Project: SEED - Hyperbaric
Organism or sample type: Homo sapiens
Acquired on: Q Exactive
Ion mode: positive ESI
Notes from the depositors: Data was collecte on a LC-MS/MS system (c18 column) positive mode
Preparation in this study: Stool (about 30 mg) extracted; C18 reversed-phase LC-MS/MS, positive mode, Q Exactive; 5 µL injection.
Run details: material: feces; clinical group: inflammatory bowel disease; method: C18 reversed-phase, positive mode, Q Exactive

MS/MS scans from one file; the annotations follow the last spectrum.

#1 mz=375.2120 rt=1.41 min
{357.2009 (13) (C17H29N2O6+ (H2O lost)) / 340.1940 (3) / 339.1921 (45) (C17H27N2O5+ (2 H2O lost)) / 322.1836 (11) / 321.1802 (100) (C17H25N2O4+ (3 H2O lost)) / 229.1544 (14) (C11H21N2O3+) / 224.1286 (8) (C12H18NO3+) / 214.1438 (68) (C11H20NO3+) / 201.1232 (4) / 196.1333 (12) (C11H18NO2+) / 188.0693 (4) / 187.1070 (3) / 180.1381 (9) (C11H18NO+) / 178.1225 (45) (C11H16NO+) / 170.0812 (14) (C8H12NO3+) / 166.0496 (4) (C8H8NO3+) / 159.0920 (3) / 140.1071 (8) (C8H14NO+) / 129.1022 (13) (C6H13N2O+) / 127.0388 (3) / 116.0706 (23) (C5H10NO2+) / 110.0711 (3) / 95.0491 (4) (C6H7O+) / 86.0965 (40) (C5H12N+) / 84.0810 (14) (C5H10N+) / 72.0809 (10) (C4H10N+) / 70.0654 (16) (C4H8N+) / 56.0499 (4)}
#2 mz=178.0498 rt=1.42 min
{178.0498 (100) (precursor) / 172.9520 (1) / 155.9747 (2) / 154.0500 (3) / 150.0549 (12) (C8H8NO2+ (CO lost)) / 146.9616 (2) / 145.0284 (2) / 137.0234 (2) (C7H5O3+ (C2H3N lost)) / 136.0393 (26) (C7H6NO2+ (C2H2O lost)) / 135.9453 (1) / 131.9740 (1) / 128.9507 (2) / 126.0549 (1) / 122.0599 (4) (C7H8NO+ (C2O2 lost)) / 119.0491 (11) (C8H7O+ (CHNO2 lost)) / 110.0598 (1) / 109.0476 (1) / 109.0284 (2) (C6H5O2+ (C3H3NO lost)) / 108.0443 (50) (C6H6NO+ (C3H2O2 lost)) / 91.0541 (2) (C7H7+ (C2HNO3 lost)) / 88.0215 (2) / 86.0964 (1) / 84.0808 (1) / 81.0336 (5) (C5H5O+ (C4H3NO2 lost)) / 80.0496 (8) (C5H6N+ (C4H2O3 lost)) / 73.0288 (1) / 58.0656 (3) / 56.9652 (5)}
#3 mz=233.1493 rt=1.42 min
{233.1490 (18) (precursor) / 216.1235 (10) (C10H18NO4+ (NH3 lost)) / 216.0845 (4) / 215.1405 (4) / 215.0816 (77) / 202.1069 (6) (C9H16NO4+ (CH5N lost)) / 187.1434 (6) (C9H19N2O2+ (CH2O2 lost)) / 184.0965 (6) (C9H14NO3+ (CH7NO lost)) / 173.1285 (76) (C8H17N2O2+ (C2H4O2 lost)) / 146.1176 (97) (C7H16NO2+ (C3H5NO2 lost)) / 132.1021 (9) (C6H14NO2+) / 130.0499 (3) / 129.1022 (8) (C6H13N2O+) / 128.1066 (6) (C7H14NO+) / 120.0808 (9) (C8H10N+) / 104.0705 (81) (C4H10NO2+) / 88.0392 (3) / 87.0999 (5) / 87.0551 (8) (C3H7N2O+) / 86.0965 (100) (C5H12N+) / 84.9597 (5) / 84.0811 (11) (C5H10N+) / 74.0603 (22) (C3H8NO+) / 72.0810 (7) (C4H10N+) / 72.0446 (3) / 70.0289 (3) / 69.0703 (3) / 60.0448 (41) (C2H6NO+)}
#4 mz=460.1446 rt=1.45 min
{298.0909 (8) (C13H16NO7+) / 281.0848 (10) / 280.0811 (100) (C13H14NO6+) / 270.0966 (5) (C12H16NO6+) / 262.0706 (20) (C13H12NO5+) / 244.0610 (8) (C13H10NO4+) / 236.0556 (7) (C11H10NO5+) / 232.0607 (4) / 230.1579 (3) / 217.1192 (3) / 208.0606 (5) (C10H10NO4+) / 199.1808 (4) / 166.0495 (4) (C8H8NO3+) / 164.0343 (9) (C8H6NO3+) / 154.0502 (5) (C7H8NO3+) / 153.0418 (3) / 145.0497 (4) / 127.0390 (12) (C6H7O3+) / 117.0545 (8) (C5H9O3+) / 109.0282 (3) / 99.0440 (12) (C5H7O2+) / 97.0284 (8) (C5H5O2+) / 86.0965 (16) (C5H12N+) / 85.0284 (9) (C4H5O2+) / 81.0337 (7) (C5H5O+) / 72.0810 (5) (C4H10N+) / 70.0654 (9) (C4H8N+) / 69.0339 (5) (C4H5O+)}
#5 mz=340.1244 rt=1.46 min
{340.1240 (17) (precursor) / 232.0601 (4) / 227.0631 (2) / 209.0862 (5) / 208.0829 (100) (C8H10N5O2+) / 207.1125 (2) / 196.0603 (1) / 166.0498 (1) / 162.0774 (20) (C7H8N5+) / 155.0426 (3) / 147.0446 (1) / 146.0603 (5) (C9H8NO+) / 136.0758 (5) (C8H10NO+) / 129.1021 (3) / 126.0550 (6) (C6H8NO2+) / 120.0808 (3) / 119.0491 (1) / 116.0708 (3) / 86.0964 (4) / 85.0285 (1) / 84.0808 (6) (C5H10N+) / 84.0444 (4) (C4H6NO+) / 74.0603 (1) / 72.0809 (2) / 70.0654 (3)}
#6 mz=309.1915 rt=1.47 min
{309.1913 (100) (precursor) / 293.1666 (2) / 292.1646 (24) (C15H22N3O3+ (NH3 lost)) / 291.0961 (4) / 282.0287 (3) / 267.9894 (3) / 267.1700 (2) (C14H23N2O3+ (CH2N2 lost)) / 264.0164 (2) / 251.1465 (2) / 250.1434 (40) (C14H20NO3+ (CH5N3 lost)) / 250.1057 (2) / 249.1595 (19) (C14H21N2O2+ (CH4N2O lost)) / 229.0602 (2) / 179.0700 (12) (C10H11O3+) / 144.0652 (2) (C6H10NO3+) / 137.0597 (26) (C8H9O2+) / 129.1022 (5) (C6H13N2O+) / 120.0807 (6) (C8H10N+) / 118.0861 (2) (C5H12NO2+) / 116.0706 (3) (C5H10NO2+) / 115.0865 (17) (C5H11N2O+) / 114.1026 (23) (C5H12N3+) / 98.0600 (2) (C5H8NO+) / 97.0760 (2) (C5H9N2+) / 86.0966 (11) (C5H12N+) / 84.0808 (10) (C5H10N+) / 72.0810 (25) (C4H10N+) / 70.0654 (7) (C4H8N+)}
#7 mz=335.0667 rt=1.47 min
{335.0665 (100) (precursor) / 299.1025 (3) / 293.0556 (10) (C11H14N2NaO4S+ (C2H2O lost)) / 270.0279 (2) / 248.0349 (14) (C10H11NNaO3S+ (C3H5NO2 lost)) / 247.1437 (3) / 247.0509 (8) (C10H12N2NaO2S+ (C3H4O3 lost)) / 237.1231 (9) / 222.9926 (6) (C9H5NO4S+•) / 219.1495 (13) / 206.0245 (22) (C8H9NNaO2S+) / 204.0093 (18) (C8H7NNaO2S+) / 203.1019 (6) / 188.0319 (7) (C8H7NNaO3+) / 180.9816 (6) / 152.0318 (19) (C5H7NNaO3+) / 143.1177 (10) / 140.0701 (10) (C7H10NO2+) / 129.1020 (4) (C6H13N2O+) / 120.0807 (52) (C8H10N+) / 110.0713 (3) / 104.0525 (6) (C4H10NS+) / 86.0964 (14) (C5H12N+) / 84.0808 (13) (C5H10N+) / 84.0442 (3) (C4H6NO+) / 74.0602 (2) (C3H8NO+) / 72.0810 (39) (C4H10N+) / 70.0654 (22) (C4H8N+)}
#8 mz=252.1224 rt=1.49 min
{252.1234 (9) (precursor) / 228.9130 (2) / 226.0386 (16) / 208.0280 (17) / 207.1205 (6) / 206.1176 (100) (C12H16NO2+ (CH2O2 lost)) / 200.9186 (2) / 192.1017 (23) (C11H14NO2+ (C2H4O2 lost)) / 187.1434 (3) / 175.1194 (2) / 162.0546 (2) / 156.0761 (5) / 154.0498 (3) / 147.0997 (2) / 147.0440 (10) (C9H7O2+) / 146.0964 (58) (C10H12N+) / 135.0804 (4) (C9H11O+) / 130.0864 (2) / 129.1022 (11) / 120.0807 (10) (C8H10N+) / 119.0729 (5) / 110.0710 (5) / 99.0440 (28) (C5H7O2+) / 86.0965 (29) (C5H12N+) / 84.0809 (12) (C5H10N+) / 72.0811 (18) (C4H10N+) / 71.0494 (5) (C4H7O+) / 70.0654 (6) (C4H8N+)}
#9 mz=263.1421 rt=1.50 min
{263.1421 (6) (precursor) / 245.0914 (3) / 217.1373 (2) / 216.1128 (2) / 215.1391 (7) (C10H19N2O3+ (CH4S lost)) / 205.0968 (3) / 198.1132 (1) / 189.0739 (3) / 188.0706 (9) / 172.1151 (2) / 169.1337 (2) / 146.0600 (2) / 141.1024 (1) / 132.1018 (5) (C6H14NO2+) / 132.0807 (3) / 130.0652 (2) / 120.0807 (3) / 116.0705 (5) (C5H10NO2+) / 105.0564 (2) / 104.0528 (100) (C4H10NS+) / 86.0964 (7) (C5H12N+) / 85.0397 (2) / 74.0603 (5) (C3H8NO+) / 70.0654 (3) / 61.0110 (11) (C2H5S+) / 56.0499 (39) (C3H6N+)}
#10 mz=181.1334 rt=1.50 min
{181.1335 (24) (precursor) / 164.1070 (4) / 164.0342 (3) / 163.1235 (3) / 157.9929 (1) / 157.9738 (1) / 153.1386 (16) (C9H17N2+ (CO lost)) / 139.9820 (3) / 137.1157 (5) / 136.1121 (100) (C9H14N+ (CH3NO lost)) / 136.0760 (1) / 135.0441 (2) / 134.0963 (2) / 129.9790 (2) / 121.0648 (2) / 120.0804 (2) / 116.9657 (2) / 111.9682 (6) / 108.0443 (5) (C6H6NO+ (C4H11N lost)) / 107.0491 (1) / 86.0965 (28) (C5H12N+ (C5H5NO lost)) / 84.0809 (9) (C5H10N+ (C5H7NO lost)) / 80.0496 (15) (C5H6N+) / 69.0701 (2)}
#11 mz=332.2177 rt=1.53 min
{332.2187 (28) (precursor) / 316.1288 (20) / 315.1447 (44) / 291.0053 (8) / 270.1240 (18) / 267.9900 (23) / 224.0007 (15) / 215.1392 (23) (C10H19N2O3+) / 205.0974 (13) / 201.1239 (10) (C9H17N2O3+) / 188.0707 (32) / 187.1442 (100) (C9H19N2O2+) / 149.0599 (14) (C9H9O2+) / 143.1180 (8) (C7H15N2O+) / 132.0808 (8) (C9H10N+) / 130.0652 (26) (C9H8N+) / 129.1025 (9) (C6H13N2O+) / 120.0807 (15) (C8H10N+) / 118.0862 (21) (C5H12NO2+) / 116.0705 (9) (C5H10NO2+) / 101.0710 (21) (C4H9N2O+) / 99.0917 (8) (C5H11N2+) / 86.0965 (45) (C5H12N+) / 84.0808 (13) (C5H10N+) / 84.0446 (15) (C4H6NO+) / 83.0605 (22) (C4H7N2+) / 72.0810 (8) (C4H10N+) / 70.0655 (9) (C4H8N+)}
#12 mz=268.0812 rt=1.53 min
{268.0807 (35) (precursor) / 256.1779 (8) / 251.0775 (2) / 250.1442 (8) / 250.0708 (61) (C12H12NO5+ (H2O lost)) / 240.0868 (11) (C11H14NO5+ (CO lost)) / 239.0232 (2) / 232.0597 (8) (C12H10NO4+ (2 H2O lost)) / 228.1821 (4) / 221.1283 (4) / 211.0423 (4) / 210.0397 (60) (C9H8NO5+ (C3H6O lost)) / 208.0625 (3) / 203.0795 (2) / 180.0647 (2) / 164.0342 (100) (C8H6NO3+) / 154.0500 (2) / 153.0421 (74) (C7H7NO3+•) / 136.0759 (3) / 136.0619 (8) / 130.0863 (5) / 129.1019 (7) / 120.0810 (7) (C8H10N+) / 96.0444 (3) / 86.0965 (22) / 84.0810 (18) (C5H10N+) / 72.0811 (8) (C4H10N+) / 70.0654 (26) (C4H8N+)}
#13 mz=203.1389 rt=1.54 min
{186.1128 (17) (C9H16NO3+ (NH3 lost)) / 178.0506 (4) / 171.1133 (3) / 146.1176 (49) (C7H16NO2+ (C2H3NO lost)) / 143.1180 (93) (C7H15N2O+ (C2H4O2 lost)) / 139.9822 (6) / 139.0751 (2) / 138.0548 (3) / 132.1017 (9) (C6H14NO2+ (C3H5NO lost)) / 129.1386 (48) (C7H17N2+ (C2H2O3 lost)) / 129.1026 (2) / 126.0553 (9) (C6H8NO2+ (C3H11NO lost)) / 112.1121 (36) (C7H14N+ (C2H5NO3 lost)) / 97.0283 (22) (C5H5O2+) / 90.0548 (18) (C3H8NO2+) / 86.0965 (100) (C5H12N+) / 85.0285 (3) / 84.9599 (3) / 84.0808 (6) (C5H10N+) / 84.0446 (6) (C4H6NO+) / 75.0555 (18) (C2H7N2O+) / 72.0811 (7) (C4H10N+) / 72.0446 (6) (C3H6NO+) / 70.0654 (3) / 69.0702 (2) / 60.0449 (6) (C2H6NO+) / 58.0655 (3) / 56.9653 (3)}
#14 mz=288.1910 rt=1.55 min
{175.1188 (1) / 171.1127 (18) (C8H15N2O2+) / 144.1217 (4) / 143.1179 (100) (C7H15N2O+) / 129.1021 (1) / 118.0862 (8) (C5H12NO2+) / 116.0705 (2) / 102.0547 (1) / 86.0965 (31) (C5H12N+) / 84.0809 (4) / 75.0555 (14) (C2H7N2O+) / 72.0810 (10) (C4H10N+) / 70.0654 (2) / 69.0700 (2)}
#15 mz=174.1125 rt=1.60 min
{174.1120 (2) (precursor) / 156.1019 (3) / 150.0144 (8) / 132.0036 (1) / 131.1180 (1) / 130.0395 (5) / 128.1070 (21) (C7H14NO+ (CH2O2 lost)) / 122.0191 (6) / 118.0862 (36) (C5H12NO2+ (C3H4O lost)) / 104.0705 (19) (C4H10NO2+ (C4H6O lost)) / 86.0965 (7) (C5H12N+ (C3H4O3 lost)) / 73.0842 (1) / 72.0810 (100) (C4H10N+) / 71.0494 (7) (C4H7O+) / 69.0702 (1) / 58.0656 (19) (C3H8N+) / 57.0339 (9) (C3H5O+) / 55.0546 (2)}
#16 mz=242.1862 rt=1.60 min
{242.1855 (10) (precursor) / 225.1237 (1) / 223.1553 (2) / 220.0530 (1) / 219.0723 (2) / 197.1644 (2) / 197.1284 (7) (C10H17N2O2+ (C2H7N lost)) / 182.0274 (1) / 181.0973 (2) / 164.1301 (1) / 163.0582 (7) / 162.0548 (80) / 161.0898 (1) / 161.0468 (7) / 130.1051 (2) / 130.0862 (1) / 129.1022 (100) (C6H13N2O+) / 129.0653 (1) / 120.0811 (2) / 110.0711 (6) (C5H8N3+) / 86.0965 (38) (C5H12N+) / 84.0809 (21) (C5H10N+) / 84.0447 (4) / 74.0602 (1) / 72.0809 (2) / 70.0654 (10) (C4H8N+) / 69.0701 (3) / 56.0499 (1)}
#17 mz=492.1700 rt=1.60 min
{331.1231 (4) / 330.1180 (100) (C14H20NO8+) / 317.2650 (2) / 312.1068 (3) / 303.7673 (2) / 294.0977 (3) / 271.0991 (3) / 270.0963 (31) (C12H16NO6+) / 252.0861 (9) (C12H14NO5+) / 234.0766 (2) / 224.0557 (8) (C10H10NO5+) / 218.8595 (2) / 180.0646 (2) / 164.0341 (2) / 145.0497 (10) (C6H9O4+) / 127.0389 (15) (C6H7O3+) / 120.0808 (2) / 117.0545 (3) / 99.0439 (3) / 97.0285 (8) (C5H5O2+) / 86.0964 (4) (C5H12N+) / 85.0284 (41) (C4H5O2+) / 84.0807 (5) (C5H10N+) / 72.0810 (3) / 70.0654 (4) / 69.0337 (2) / 59.9049 (2) / 57.0340 (2)}
#18 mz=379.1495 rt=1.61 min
{379.1520 (10) (precursor) / 361.1400 (25) (C18H21N2O6+ (H2O lost)) / 218.0663 (20) (C8H12NO6+) / 200.0546 (3) / 182.0442 (10) (C8H8NO4+) / 172.0601 (4) (C7H10NO4+) / 156.0772 (2) / 156.0655 (3) / 154.0502 (2) / 145.0844 (7) / 144.0808 (100) (C10H10N+) / 142.1719 (2) / 136.0756 (4) / 132.0660 (2) / 129.1023 (9) (C6H13N2O+) / 127.0393 (2) / 120.0807 (11) (C8H10N+) / 116.0705 (16) (C5H10NO2+) / 86.0964 (22) (C5H12N+) / 84.0808 (11) (C5H10N+) / 84.0443 (9) (C4H6NO+) / 74.0602 (4) (C3H8NO+) / 72.0810 (14) (C4H10N+) / 70.0653 (18) (C4H8N+)}
#19 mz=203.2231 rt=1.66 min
{203.2234 (15) (precursor) / 197.0704 (2) / 178.0496 (7) / 162.0066 (2) / 146.1173 (12) / 144.1379 (3) / 143.1179 (12) / 139.9821 (3) / 138.0545 (3) / 132.1019 (4) / 129.1385 (100) (C7H17N2+ (*CCCCNCCCN)) / 129.1022 (2) / 126.0549 (7) / 125.0022 (3) / 112.1120 (82) / 97.0284 (27) / 86.0965 (47) (C5H12N+) / 85.0289 (5) / 84.9597 (4) / 84.0808 (15) (C5H10N+) / 84.0445 (3) / 72.0810 (8) (C4H10N+) / 70.0652 (3) / 60.0448 (4) / 58.9954 (2) / 58.0656 (6) (C3H8N+) / 56.9652 (8) / 55.0546 (2)}
#20 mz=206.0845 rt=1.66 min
{188.0717 (3) / 160.0792 (10) (C7H14NOS+ (CH2O2 lost)) / 159.0848 (2) / 158.0812 (52) (C7H12NO3+ (CH4S lost)) / 151.0614 (1) / 150.0583 (60) (C5H12NO2S+ (*NC(CCSC)C(=O)O)) / 146.0599 (1) / 133.0317 (34) (C5H9O2S+ (*C(CCSC)C(=O)O)) / 112.0756 (31) (C6H10NO+ (C2H6O2S lost)) / 105.0563 (1) / 104.0528 (100) (C4H10NS+) / 102.0549 (6) (C4H8NO2+) / 84.0809 (1) / 82.0652 (1) (C5H8N+) / 74.0603 (1) (C3H8NO+) / 61.0110 (7) (C2H5S+) / 57.0339 (8) (C3H5O+) / 56.0499 (27) (C3H6N+)}
#21 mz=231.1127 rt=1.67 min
{231.1126 (14) (precursor) / 215.0894 (2) / 214.0863 (28) (C13H12NO2+ (NH3 lost)) / 196.0754 (2) (C13H10NO+ (H2O + NH3 lost)) / 189.0736 (2) / 188.0705 (31) (C11H10NO2+ (C2H5N lost)) / 187.1231 (1) (C12H15N2+ (CO2 lost)) / 185.0294 (3) / 170.0964 (2) (C12H12N+ (CH3NO2 lost)) / 169.0852 (2) / 168.0807 (20) (C12H10N+ (CH5NO2 lost)) / 159.1006 (5) / 158.0965 (100) (C11H12N+ (C2H3NO2 lost)) / 157.0884 (2) / 154.0651 (6) (C11H8N+ (C2H7NO2 lost)) / 146.0600 (13) (C9H8NO+ (C4H7NO lost)) / 144.0808 (7) (C10H10N+ (C3H5NO2 lost)) / 143.0727 (2) / 132.0807 (2) (C9H10N+ (C4H5NO2 lost)) / 130.0651 (17) (C9H8N+ indolylmethyl (quinolinium)) / 129.1025 (2) / 116.9661 (3) / 102.0545 (2) (C4H8NO2+) / 86.0965 (9) / 84.0808 (2) / 74.0238 (5) (C2H4NO2+) / 72.0810 (7) / 56.0502 (2) (C3H6N+)}
#22 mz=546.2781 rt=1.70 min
{402.1117 (3) / 399.2239 (5) / 300.1548 (27) (C13H22N3O5+) / 272.1598 (6) (C12H22N3O4+) / 247.1294 (19) (C10H19N2O5+) / 230.1574 (4) / 229.1558 (20) / 213.1600 (5) (C11H21N2O2+) / 187.0714 (22) (C7H11N2O4+) / 185.1646 (10) (C10H21N2O+) / 173.8617 (3) / 159.0770 (6) (C6H11N2O3+) / 148.0604 (12) (C5H10NO4+) / 141.0659 (3) / 115.1470 (3) / 114.9421 (3) / 102.0555 (3) / 86.0964 (100) (C5H12N+) / 72.0809 (27) (C4H10N+) / 70.0654 (24) (C4H8N+) / 59.0791 (3)}

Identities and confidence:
1 (375.2120): Ion C17H31N2O7+, likely [M+H]+ of C17H30N2O7; structure open. Likely class: Carboxylic acids and derivatives.
2 (178.0498): The ion is C9H8NO3+. Likely class: Benzene and substituted derivatives.
3 (233.1493): Ion C10H21N2O4+, likely [M+H]+ of C10H20N2O4; structure open. Likely class: Carboxylic acids and derivatives.
Structure candidates for C10H20N2O4 [M+H]+, most likely first: CCC(C)C(NC(=O)C(N)CO)C(=O)OC (in silico), p=12%; none of these, p=88%
4 (460.1446): The ion is C19H26NO12+.
5 (340.1244): Ion C13H18N5O6+, likely [M+H]+ of C13H17N5O6; structure open. Likely class: Purine nucleosides.
Structure candidates for C13H17N5O6 [M+H]+, most likely first: CC(Nc1ncnc2c1ncn2C1OC(CO)C(O)C1O)C(=O)O (in silico), p=19%; none of these, p=81%
6 (309.1915): Ion C15H25N4O3+, likely [M+H]+ of C15H24N4O3; structure open.
Structure candidates for C15H24N4O3 [M+H]+, most likely first: COc1cc(CCC(=O)NCCCCNC(=N)N)ccc1O (in silico), p=13%; COc1ccc(CCC(=O)NCCCCNC(=N)N)cc1O (in silico), p=7%; none of these, p=80%
7 (335.0667): Ion C13H16N2NaO5S+, likely [M+Na]+ of C13H16N2O5S; structure open. Likely class: Carboxylic acids and derivatives.
Structure candidates for C13H16N2O5S [M+Na]+, most likely first: Acetaminophen mercapturate, CC(=O)Nc1ccc(O)c(SCC(NC(C)=O)C(=O)O)c1, p=48%; none of these, p=52%
8 (252.1224): Ion C13H18NO4+, likely [M+H]+ of C13H17NO4; structure open.
9 (263.1421): Ion C11H23N2O3S+, likely [M+H]+ of C11H22N2O3S; structure open.
Structure candidates for C11H22N2O3S [M+H]+, most likely first: methionylisoleucine, CCC(C)C(NC(=O)C(N)CCSC)C(=O)O, p=30%; Met-Leu, CSCCC(N)C(=O)NC(CC(C)C)C(=O)O, p=17%; none of these, p=53%
10 (181.1334): Ion C10H17N2O+, likely [M+H]+ of C10H16N2O; structure open.
Structure candidates for C10H16N2O [M+H]+, most likely first: NCCCCCn1cccc1C=O (in silico), p=19%; none of these, p=81%
11 (332.2177): Ion C15H30N3O5+, likely [M+H]+ of C15H29N3O5; structure open.
12 (268.0812): Ion C12H14NO6+, likely [M+H]+ of C12H13NO6; structure open.
Structure candidates for C12H13NO6 [M+H]+, most likely first: CC(=O)CC(Nc1cc(C(=O)O)ccc1O)C(=O)O (in silico), p=23%; none of these, p=77%
13 (203.1389): Ion C9H19N2O3+, likely [M+H]+ of C9H18N2O3; structure open.
Structure candidates for C9H18N2O3 [M+H]+, most likely first: methyl (2S,3S)-2-[(2-aminoacetyl)amino]-3-methylpentanoate, CCC(C)C(NC(=O)CN)C(=O)OC, p=11%; none of these, p=89%
14 (288.1910): Ion C13H26N3O4+, likely [M+H]+ of C13H25N3O4; structure open.
Structure candidates for C13H25N3O4 [M+H]+, most likely first: Gly-Ile-Val, CCC(C)C(NC(=O)CN)C(=O)NC(C(=O)O)C(C)C, p=23%; Gly-Leu-Val, CC(C)CC(NC(=O)CN)C(=O)NC(C(=O)O)C(C)C, p=7%; none of these, p=70%
15 (174.1125): Ion C8H16NO3+, likely [M+H]+ of C8H15NO3; structure open. Likely class: Carboxylic acids and derivatives.
16 (242.1862): The ion is C12H24N3O2+.
Structure candidates, most likely first: isoleucyl-lysine, CCC(C)C(N)C(=O)NC(CCCCN)C(=O)O as [M+H-H2O]+, p=8%; 3-(4-aminobutyl)-6-(2-methylpropyl)piperazine-2,5-dione, CC(C)CC1NC(=O)C(CCCCN)NC1=O as [M+H]+, p=8%; none of these, p=84%
17 (492.1700): Tentative composition C20H30NO13+.
18 (379.1495): Ion C18H23N2O7+, likely [M+H]+ of C18H22N2O7; structure open.
19 (203.2231): Best structure, with high confidence: Spermine, NCCCNCCCCNCCCN (C10H26N4, [M+H]+).
Structure candidates for C10H26N4 [M+H]+, most likely first: Spermine, NCCCNCCCCNCCCN, p=98%; none of these, p=2%
20 (206.0845): C8H15NO3S, [M+H]+, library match (level 2). SMILES CCC(=O)NC(CCSC)C(=O)O
21 (231.1127): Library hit: Tetrahydroharman-3-carboxylic acid; C13H14N2O2; [M+H]+; CC1NC(C(=O)O)Cc2c1[nH]c1ccccc21. (Alkaloids and derivatives > Harmala alkaloids)
22 (546.2781): Ion C23H40N5O10+, likely [M+H]+ of C23H39N5O10; structure open. Likely class: Carboxylic acids and derivatives.
Structure candidates for C23H39N5O10 [M+H]+, most likely first: CCC(C)C(NC(=O)C(CCC(=O)O)NC(=O)CN)C(=O)NC(C(=O)NC(CCC(=O)O)C(=O)O)C(C)C (in silico), p=13%; none of these, p=87%
